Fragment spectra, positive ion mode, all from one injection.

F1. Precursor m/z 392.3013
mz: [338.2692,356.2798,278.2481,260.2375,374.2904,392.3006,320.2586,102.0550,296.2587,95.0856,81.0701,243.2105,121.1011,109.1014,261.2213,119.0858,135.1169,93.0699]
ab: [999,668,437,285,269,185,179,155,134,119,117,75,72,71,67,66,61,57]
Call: The ion is C20H42NO6+. Estimated probability 0.99. Observed at 3.0 min.

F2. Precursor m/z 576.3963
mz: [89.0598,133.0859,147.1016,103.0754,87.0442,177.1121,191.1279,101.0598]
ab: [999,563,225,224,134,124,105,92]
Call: Likely formula C26H54O12 ([M+NH4]+, ion C26H58NO12+). Class: Organooxygen compounds. Estimated probability 0.96. Observed at 3.0 min.
Possible structures for C26H54O12 [M+NH4]+ (probability): COCCOCCOCCOCCOCCOCCOCCOCCOCCOCCOCCOC(C)C: 16% | CCCCOCCOCCOCCOCCOCCOCCOCCOCCOCCOCCOCCO: 8% | none of these: 76%

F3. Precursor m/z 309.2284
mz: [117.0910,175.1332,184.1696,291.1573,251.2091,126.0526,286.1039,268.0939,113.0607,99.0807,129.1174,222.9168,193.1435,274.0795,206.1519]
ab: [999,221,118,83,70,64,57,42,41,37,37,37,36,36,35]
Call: Likely formula C15H32O6 ([M+H]+, ion C15H33O6+). Estimated probability 0.98. Observed at 2.9 min.
Possible structures for C15H32O6 [M+H]+ (probability): PPG (5), CC(O)COC(C)COC(C)COC(C)COC(C)CO: 18% | OCCCOCCCOCCCOCCCOCCCO: 9% | CC(O)COCC(C)OC(C)COCC(C)OC(C)CO: 5% | none of these: 68%

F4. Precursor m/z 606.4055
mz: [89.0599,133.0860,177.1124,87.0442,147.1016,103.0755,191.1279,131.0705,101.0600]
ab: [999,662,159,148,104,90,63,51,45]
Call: Likely formula C27H56O13 ([M+NH4]+, ion C27H60NO13+). Class: Organooxygen compounds. Estimated probability 0.99. Observed at 2.9 min.

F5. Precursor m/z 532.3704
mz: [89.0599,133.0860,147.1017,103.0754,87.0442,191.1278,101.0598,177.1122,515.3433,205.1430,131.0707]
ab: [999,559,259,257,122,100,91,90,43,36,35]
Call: Likely formula C24H50O11 ([M+NH4]+, ion C24H54NO11+). Class: Organooxygen compounds. Estimated probability 0.97. Observed at 3.0 min.
Possible structures for C24H50O11 [M+NH4]+ (probability): COCCOCCOCCOCCOCCOCCOCCOCCOCCOCCOC(C)C: 11% | none of these: 89%

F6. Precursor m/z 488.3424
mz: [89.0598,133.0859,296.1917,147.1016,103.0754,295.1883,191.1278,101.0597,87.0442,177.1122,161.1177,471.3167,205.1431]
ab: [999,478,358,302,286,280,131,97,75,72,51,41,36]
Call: Likely formula C22H46O10 ([M+NH4]+, ion C22H50NO10+). Class: Organooxygen compounds. Estimated probability 0.94. Observed at 2.9 min.
Possible structures for C22H46O10 [M+NH4]+ (probability): CCCOCCOCCOCCOCCOCCOCCOCCOCCOCCOC: 28% | COCCOCCOCCOCCOCCOCCOCCOCCOCCOC(C)C: 11% | none of these: 61%

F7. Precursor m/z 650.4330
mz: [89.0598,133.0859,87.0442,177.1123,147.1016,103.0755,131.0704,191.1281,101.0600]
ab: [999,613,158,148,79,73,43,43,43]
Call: Likely formula C29H60O14 ([M+NH4]+, ion C29H64NO14+). Class: Organooxygen compounds. Estimated probability 0.92. Observed at 3.0 min.

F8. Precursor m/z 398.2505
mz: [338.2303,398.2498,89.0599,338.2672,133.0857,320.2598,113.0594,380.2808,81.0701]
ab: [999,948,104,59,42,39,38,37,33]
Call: Unassigned. Observed at 3.0 min.

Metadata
Sample origin: Eutypa lata
MS platform: Q Exactive
Study design: Untargeted metabolomics of Eutypa lata fungal culture extracts, examining siderophore production with and without added iron. Design compares cultures grown with iron addition to those without.
Preparation in this study: Fungal culture extracts analysed by LC-MS on a Q Exactive.
Extract: culture extract
Project: Fungal siderophores with iron-addition
